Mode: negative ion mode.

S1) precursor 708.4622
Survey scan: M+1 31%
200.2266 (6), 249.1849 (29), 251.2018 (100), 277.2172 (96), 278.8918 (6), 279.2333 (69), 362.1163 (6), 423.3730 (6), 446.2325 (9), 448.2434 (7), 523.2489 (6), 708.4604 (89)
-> Peaks explained: 446.2325 C21H37NO7P-, 279.2333 C18H31O2-, 277.2172 C18H29O2-, 251.2018 C16H27O2-. Likely formula C39H68NO8P ([M-H]-, ion C39H67NO8P-). Confidence 0.99. It comes off at 608 s. CE 21.5.

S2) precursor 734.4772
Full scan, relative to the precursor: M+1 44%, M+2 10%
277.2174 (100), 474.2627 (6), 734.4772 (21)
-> Fragment formulas: 474.2627 C23H41NO7P-, 277.2174 C18H29O2-. Likely formula C41H70NO8P ([M-H]-, ion C41H69NO8P-). Confidence 1.00. It comes off at 637 s. CE 21.5.

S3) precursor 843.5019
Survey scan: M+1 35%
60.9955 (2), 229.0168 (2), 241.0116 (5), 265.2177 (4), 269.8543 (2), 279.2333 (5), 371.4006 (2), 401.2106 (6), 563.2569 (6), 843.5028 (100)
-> Assigned ions: 401.2106 C20H34O6P-, 279.2333 C18H31O2-. Fragments are those of a phosphatidylinositol. Mass fits PI 17:2_18:2, C44H77O13P, as [M-H]-. It comes off at 639 s. CE 21.5.

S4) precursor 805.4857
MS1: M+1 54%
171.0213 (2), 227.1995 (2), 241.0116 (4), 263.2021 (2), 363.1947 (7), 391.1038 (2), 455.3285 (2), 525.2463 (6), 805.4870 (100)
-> Assigned ions: 525.2463 C23H42O11P-, 363.1947 C17H32O6P-. Likely formula C41H75O13P ([M-H]-, ion C41H74O13P-). Confidence 0.94. It comes off at 642 s. CE 21.5.

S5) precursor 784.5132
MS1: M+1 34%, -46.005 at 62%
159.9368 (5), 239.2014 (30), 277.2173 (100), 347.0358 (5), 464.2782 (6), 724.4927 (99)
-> Peaks explained: 724.4927 C40H71NO8P-, 464.2782 C22H43NO7P-, 277.2173 C18H29O2-, 239.2014 C15H27O2-. Lipid: PC 15:1_18:3 (C41H74NO8P, [M+HCOO]-). Double-bond positions are not determined. It comes off at 642 s. CE 21.5.

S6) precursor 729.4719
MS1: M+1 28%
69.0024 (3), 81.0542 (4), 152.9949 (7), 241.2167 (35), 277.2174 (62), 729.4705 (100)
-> Fragments: 277.2174 C18H29O2-, 241.2167 C15H29O2-, 152.9949 C3H6O5P-. Fragments are those of a phosphatidylglycerol (or its isomer BMP). Mass fits PG 15:0_18:3, C39H71O10P, as [M-H]-. Double-bond positions are not determined. It comes off at 645 s. CE 21.5.

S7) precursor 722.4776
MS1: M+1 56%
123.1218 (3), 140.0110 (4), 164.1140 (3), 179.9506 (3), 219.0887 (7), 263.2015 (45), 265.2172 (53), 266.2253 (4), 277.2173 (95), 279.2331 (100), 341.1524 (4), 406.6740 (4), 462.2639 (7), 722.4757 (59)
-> Peaks explained: 279.2331 C18H31O2-, 277.2173 C18H29O2-. [M-H]- of PE 35:5, C40H70NO8P (rule-based lipid annotation). Only the total of carbons and double bonds is known. It comes off at 651 s. CE 21.5.

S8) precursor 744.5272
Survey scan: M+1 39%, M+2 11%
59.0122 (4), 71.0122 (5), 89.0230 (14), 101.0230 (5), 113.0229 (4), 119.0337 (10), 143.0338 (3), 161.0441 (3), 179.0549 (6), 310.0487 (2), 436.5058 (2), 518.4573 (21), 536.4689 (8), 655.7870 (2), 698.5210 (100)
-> Fragment formulas: 698.5210 C39H72NO9-, 536.4689 C33H62NO4-, 518.4573 C33H60NO3-. The ion is C40H74NO11-. Confidence 0.98. It comes off at 657 s. CE 21.5.

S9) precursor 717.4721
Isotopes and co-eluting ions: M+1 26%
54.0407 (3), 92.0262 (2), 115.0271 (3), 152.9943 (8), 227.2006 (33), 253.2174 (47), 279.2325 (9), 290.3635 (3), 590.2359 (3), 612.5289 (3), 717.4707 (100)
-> Fragments: 279.2325 C18H31O2-, 253.2174 C16H29O2-. phosphatidylglycerol (or its isomer BMP); PG 16:1_16:1; C38H71O10P; [M-H]-. Chain lengths come from the fragments; sn-positions and double-bond positions are open. It comes off at 660 s. CE 21.5.

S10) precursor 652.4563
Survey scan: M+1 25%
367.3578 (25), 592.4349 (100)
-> Main product ions: 592.4349 C31H63NO7P-, 367.3578 C24H47O2-. The ion is C33H67NO9P-. Confidence 0.97. It comes off at 663 s. CE 21.5.

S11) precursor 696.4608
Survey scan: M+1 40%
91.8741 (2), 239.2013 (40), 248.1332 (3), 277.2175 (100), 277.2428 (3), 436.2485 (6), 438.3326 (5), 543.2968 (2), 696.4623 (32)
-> Best ion formula, uncertain: C38H67NO8P-. It comes off at 665 s. CE 21.5.

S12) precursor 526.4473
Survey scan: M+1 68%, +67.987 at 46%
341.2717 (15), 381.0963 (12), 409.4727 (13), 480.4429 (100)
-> The ion is C31H60NO5-. Confidence 0.91. It comes off at 668 s. CE 21.5.

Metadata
Organism or sample type: Solanum lycopersicum
MS platform: Thermo Q Exactive Plus Orbitrap
Study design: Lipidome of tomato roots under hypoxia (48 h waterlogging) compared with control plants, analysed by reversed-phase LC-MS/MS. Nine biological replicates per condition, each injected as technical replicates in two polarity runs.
Treatment: control (no waterlogging)
Extract: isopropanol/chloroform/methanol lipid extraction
Material: roots
Strain: Moneymaker
Method: C30 reversed phase, negative mode
Data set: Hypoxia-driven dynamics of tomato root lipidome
